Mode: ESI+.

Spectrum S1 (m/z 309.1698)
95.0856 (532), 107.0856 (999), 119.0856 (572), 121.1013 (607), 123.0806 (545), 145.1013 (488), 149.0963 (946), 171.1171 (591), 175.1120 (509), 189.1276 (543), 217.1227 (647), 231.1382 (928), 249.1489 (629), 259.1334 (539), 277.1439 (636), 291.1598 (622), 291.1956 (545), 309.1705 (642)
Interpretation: The ion is C17H25O5+. Confidence 1.00. Eluted at 526 s.
Peak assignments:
95.0856 = C7H11+
107.0856 = C8H11+
119.0856 = C9H11+
121.1013 = C9H13+
123.0806 = C8H11O+
145.1013 = C11H13+
149.0963 = C10H13O+
171.1171 = C13H15+
175.1120 = C12H15O+
189.1276 = C13H17O+
217.1227 = C14H17O2+ loss of C3H8O3
231.1382 = C15H19O2+ loss of C2H6O3
249.1489 = C15H21O3+ loss of C2H4O2
259.1334 = C16H19O3+ loss of CH6O2
277.1439 = C16H21O4+ loss of CH4O
291.1598 = C17H23O4+ loss of H2O
309.1705 = precursor

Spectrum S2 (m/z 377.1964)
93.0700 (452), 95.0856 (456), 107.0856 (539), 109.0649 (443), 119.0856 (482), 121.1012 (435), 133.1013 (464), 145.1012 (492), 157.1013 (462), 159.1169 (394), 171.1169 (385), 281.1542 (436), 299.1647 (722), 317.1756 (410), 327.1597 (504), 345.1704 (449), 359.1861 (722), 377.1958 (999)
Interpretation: The ion is C21H29O6+. Class: Prenol lipids. Confidence 1.00. Eluted at 530 s.
Peak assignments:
93.0700 = C7H9+
95.0856 = C7H11+
107.0856 = C8H11+
109.0649 = C7H9O+
119.0856 = C9H11+
121.1012 = C9H13+
133.1013 = C10H13+
145.1012 = C11H13+
157.1013 = C12H13+
159.1169 = C12H15+
171.1169 = C13H15+
281.1542 = C19H21O2+ loss of C2H8O4
299.1647 = C19H23O3+ loss of C2H6O3
317.1756 = C19H25O4+ loss of C2H4O2
327.1597 = C20H23O4+ loss of CH6O2
345.1704 = C20H25O5+ loss of CH4O
359.1861 = C21H27O5+ loss of H2O
377.1958 = precursor

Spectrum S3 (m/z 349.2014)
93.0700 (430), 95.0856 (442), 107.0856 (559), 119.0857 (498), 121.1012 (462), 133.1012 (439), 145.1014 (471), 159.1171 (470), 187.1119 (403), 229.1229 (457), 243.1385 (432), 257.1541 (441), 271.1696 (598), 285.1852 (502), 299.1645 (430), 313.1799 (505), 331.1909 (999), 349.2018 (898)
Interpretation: The ion is C20H29O5+. Confidence 1.00. Eluted at 530 s.
Peak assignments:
93.0700 = C7H9+
95.0856 = C7H11+
107.0856 = C8H11+
119.0857 = C9H11+
121.1012 = C9H13+
133.1012 = C10H13+
145.1014 = C11H13+
159.1171 = C12H15+
187.1119 = C13H15O+
229.1229 = C15H17O2+
243.1385 = C16H19O2+
257.1541 = C17H21O2+ loss of C3H8O3
271.1696 = C18H23O2+ loss of C2H6O3
285.1852 = C19H25O2+ loss of CH2O2 + H2O
299.1645 = C19H23O3+ loss of CH6O2
313.1799 = C20H25O3+ loss of 2 H2O
331.1909 = C20H27O4+ loss of H2O
349.2018 = precursor

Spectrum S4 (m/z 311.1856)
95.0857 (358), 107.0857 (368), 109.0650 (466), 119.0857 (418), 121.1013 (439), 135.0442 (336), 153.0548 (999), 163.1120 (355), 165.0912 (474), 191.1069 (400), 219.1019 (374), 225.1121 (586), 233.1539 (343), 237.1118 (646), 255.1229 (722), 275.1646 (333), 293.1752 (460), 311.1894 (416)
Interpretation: The ion is C17H27O5+. Confidence 0.99. Eluted at 529 s.
Peak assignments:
95.0857 = C7H11+
107.0857 = C8H11+
109.0650 = C7H9O+
119.0857 = C9H11+
121.1013 = C9H13+
135.0442 = C8H7O2+
153.0548 = C8H9O3+
163.1120 = C11H15O+
165.0912 = C10H13O2+
191.1069 = C12H15O2+
225.1121 = C12H17O4+ loss of C5H10O
233.1539 = C15H21O2+ loss of C2H6O3
237.1118 = C13H17O4+ loss of C4H10O
255.1229 = C13H19O5+ loss of C4H8
275.1646 = C17H23O3+ loss of 2 H2O
293.1752 = C17H25O4+ loss of H2O
311.1894 = precursor

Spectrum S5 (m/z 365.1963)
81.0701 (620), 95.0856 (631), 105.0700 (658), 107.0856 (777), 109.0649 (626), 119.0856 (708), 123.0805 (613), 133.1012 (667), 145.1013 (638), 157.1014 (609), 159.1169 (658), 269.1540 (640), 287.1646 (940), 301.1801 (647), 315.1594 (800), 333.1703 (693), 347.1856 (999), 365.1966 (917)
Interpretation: The ion is C20H29O6+. Confidence 1.00. Eluted at 529 s.
Peak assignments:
81.0701 = C6H9+
95.0856 = C7H11+
105.0700 = C8H9+
107.0856 = C8H11+
109.0649 = C7H9O+
119.0856 = C9H11+
123.0805 = C8H11O+
133.1012 = C10H13+
145.1013 = C11H13+
157.1014 = C12H13+
159.1169 = C12H15+
269.1540 = C18H21O2+ loss of C2H8O4
287.1646 = C18H23O3+ loss of C2H6O3
301.1801 = C19H25O3+ loss of CH2O2 + H2O
315.1594 = C19H23O4+ loss of CH6O2
333.1703 = C19H25O5+ loss of CH4O
347.1856 = C20H27O5+ loss of H2O
365.1966 = precursor

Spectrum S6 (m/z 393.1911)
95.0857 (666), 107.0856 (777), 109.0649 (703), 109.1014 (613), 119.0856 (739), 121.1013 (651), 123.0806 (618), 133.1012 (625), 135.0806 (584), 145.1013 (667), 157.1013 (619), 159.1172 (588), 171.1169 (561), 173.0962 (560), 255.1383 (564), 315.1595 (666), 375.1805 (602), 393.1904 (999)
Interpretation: The ion is C21H29O7+. Confidence 0.99. Eluted at 526 s.
Peak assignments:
95.0857 = C7H11+
107.0856 = C8H11+
109.0649 = C7H9O+
109.1014 = C8H13+
119.0856 = C9H11+
121.1013 = C9H13+
123.0806 = C8H11O+
133.1012 = C10H13+
135.0806 = C9H11O+
145.1013 = C11H13+
157.1013 = C12H13+
159.1172 = C12H15+
171.1169 = C13H15+
173.0962 = C12H13O+
255.1383 = C17H19O2+
315.1595 = C19H23O4+ loss of C2H6O3
375.1805 = C21H27O6+ loss of H2O
393.1904 = precursor

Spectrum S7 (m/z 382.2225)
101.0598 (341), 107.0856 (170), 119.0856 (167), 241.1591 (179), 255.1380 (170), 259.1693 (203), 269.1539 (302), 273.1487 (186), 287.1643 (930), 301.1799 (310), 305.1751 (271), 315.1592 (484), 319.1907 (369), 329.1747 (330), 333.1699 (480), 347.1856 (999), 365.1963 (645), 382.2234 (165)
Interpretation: C20H32NO6+; most likely C20H28O6 as [M+NH4]+. No structure assigned. Confidence 0.98. Eluted at 528 s.
Peak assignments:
101.0598 = C5H9O2+
107.0856 = C8H11+
119.0856 = C9H11+
241.1591 = C17H21O+
255.1380 = C17H19O2+
259.1693 = C17H23O2+
269.1539 = C18H21O2+
273.1487 = C17H21O3+
287.1643 = C18H23O3+ loss of C2H9NO3
301.1799 = C19H25O3+ loss of CH7NO3
305.1751 = C18H25O4+ loss of C2H7NO2
315.1592 = C19H23O4+ loss of CH9NO2
319.1907 = C19H27O4+ loss of CH5NO2
329.1747 = C20H25O4+ loss of 2 H2O + NH3
333.1699 = C19H25O5+ loss of CH7NO
347.1856 = C20H27O5+ loss of H2O + NH3
365.1963 = C20H29O6+ loss of NH3
382.2234 = precursor

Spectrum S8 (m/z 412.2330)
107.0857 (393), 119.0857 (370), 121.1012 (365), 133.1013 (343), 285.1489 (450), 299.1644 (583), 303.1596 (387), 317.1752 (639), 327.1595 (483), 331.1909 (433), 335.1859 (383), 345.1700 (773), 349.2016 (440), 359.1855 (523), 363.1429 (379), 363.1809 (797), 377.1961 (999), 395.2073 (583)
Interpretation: C21H34NO7+; most likely C21H30O7 as [M+NH4]+. No structure assigned. Confidence 0.98. Eluted at 527 s.
Peak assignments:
107.0857 = C8H11+
119.0857 = C9H11+
121.1012 = C9H13+
133.1013 = C10H13+
285.1489 = C18H21O3+
299.1644 = C19H23O3+
303.1596 = C18H23O4+
317.1752 = C19H25O4+ loss of C2H9NO3
327.1595 = C20H23O4+ loss of CH11NO3
331.1909 = C20H27O4+ loss of CH7NO3
335.1859 = C19H27O5+ loss of C2H7NO2
345.1700 = C20H25O5+ loss of CH9NO2
349.2016 = C20H29O5+ loss of CH5NO2
359.1855 = C21H27O5+ loss of 2 H2O + NH3
363.1809 = C20H27O6+ loss of CH7NO
377.1961 = C21H29O6+ loss of H2O + NH3
395.2073 = C21H31O7+ loss of NH3

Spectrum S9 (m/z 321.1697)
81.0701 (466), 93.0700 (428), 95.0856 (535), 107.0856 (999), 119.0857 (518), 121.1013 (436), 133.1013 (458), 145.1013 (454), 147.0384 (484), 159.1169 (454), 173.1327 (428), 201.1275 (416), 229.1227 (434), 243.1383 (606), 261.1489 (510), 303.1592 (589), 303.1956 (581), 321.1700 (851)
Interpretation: C18H25O5+; most likely C18H24O5 as [M+H]+. No structure assigned. Confidence 0.80. Eluted at 526 s.
Peak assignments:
81.0701 = C6H9+
93.0700 = C7H9+
95.0856 = C7H11+
107.0856 = C8H11+
119.0857 = C9H11+
121.1013 = C9H13+
133.1013 = C10H13+
145.1013 = C11H13+
159.1169 = C12H15+
173.1327 = C13H17+
201.1275 = C14H17O+
229.1227 = C15H17O2+ loss of C3H8O3
243.1383 = C16H19O2+ loss of C2H6O3
261.1489 = C16H21O3+ loss of C2H4O2
303.1592 = C18H23O4+ loss of H2O
321.1700 = precursor

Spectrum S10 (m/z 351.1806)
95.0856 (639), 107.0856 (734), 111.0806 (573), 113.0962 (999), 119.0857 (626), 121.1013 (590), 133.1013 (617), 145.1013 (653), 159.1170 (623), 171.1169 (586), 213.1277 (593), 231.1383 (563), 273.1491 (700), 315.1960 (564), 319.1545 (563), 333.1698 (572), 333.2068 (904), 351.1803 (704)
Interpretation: The ion is C19H27O6+. Confidence 0.99. Eluted at 527 s.
Peak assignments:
95.0856 = C7H11+
107.0856 = C8H11+
111.0806 = C7H11O+
113.0962 = C7H13O+
119.0857 = C9H11+
121.1013 = C9H13+
133.1013 = C10H13+
145.1013 = C11H13+
159.1170 = C12H15+
171.1169 = C13H15+
213.1277 = C15H17O+
231.1383 = C15H19O2+
273.1491 = C17H21O3+ loss of C2H6O3
319.1545 = C18H23O5+ loss of CH4O
333.1698 = C19H25O5+ loss of H2O
351.1803 = precursor

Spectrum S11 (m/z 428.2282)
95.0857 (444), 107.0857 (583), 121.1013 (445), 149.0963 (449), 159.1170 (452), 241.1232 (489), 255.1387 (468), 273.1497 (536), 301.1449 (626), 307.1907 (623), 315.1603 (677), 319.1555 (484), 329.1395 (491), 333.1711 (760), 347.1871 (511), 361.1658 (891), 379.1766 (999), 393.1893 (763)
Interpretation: C21H34NO8+; most likely C21H30O8 as [M+NH4]+. No structure assigned. Confidence 0.93. Eluted at 528 s.
Peak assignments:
95.0857 = C7H11+
107.0857 = C8H11+
121.1013 = C9H13+
149.0963 = C10H13O+
159.1170 = C12H15+
307.1907 = C18H27O4+
315.1603 = C19H23O4+
329.1395 = C19H21O5+ loss of C2H13NO3
333.1711 = C19H25O5+ loss of C2H9NO3
361.1658 = C20H25O6+ loss of CH9NO2
379.1766 = C20H27O7+ loss of CH7NO

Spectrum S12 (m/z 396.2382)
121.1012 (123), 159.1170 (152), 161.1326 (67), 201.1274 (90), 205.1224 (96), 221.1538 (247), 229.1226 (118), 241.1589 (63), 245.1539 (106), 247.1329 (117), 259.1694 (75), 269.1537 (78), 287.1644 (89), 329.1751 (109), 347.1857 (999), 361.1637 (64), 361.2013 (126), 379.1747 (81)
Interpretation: C21H34NO6+; most likely C21H30O6 as [M+NH4]+. No structure assigned. Confidence 0.99. Eluted at 523 s.
Peak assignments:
121.1012 = C9H13+
159.1170 = C12H15+
161.1326 = C12H17+
201.1274 = C14H17O+
205.1224 = C13H17O2+
221.1538 = C14H21O2+
245.1539 = C16H21O2+
247.1329 = C15H19O3+
259.1694 = C17H23O2+
269.1537 = C18H21O2+
287.1644 = C18H23O3+
329.1751 = C20H25O4+ loss of CH9NO2
347.1857 = C20H27O5+ loss of CH7NO
361.2013 = C21H29O5+ loss of H2O + NH3

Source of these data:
Source given for the study: environmental samples
Acquired on: Q Exactive
Study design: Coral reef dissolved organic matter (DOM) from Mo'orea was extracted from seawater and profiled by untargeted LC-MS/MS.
Method: Q Exactive LC-MS/MS, PPL extract
Material: seawater DOM (PPL extract)
Setting: coral reef, Mo'orea
Dataset: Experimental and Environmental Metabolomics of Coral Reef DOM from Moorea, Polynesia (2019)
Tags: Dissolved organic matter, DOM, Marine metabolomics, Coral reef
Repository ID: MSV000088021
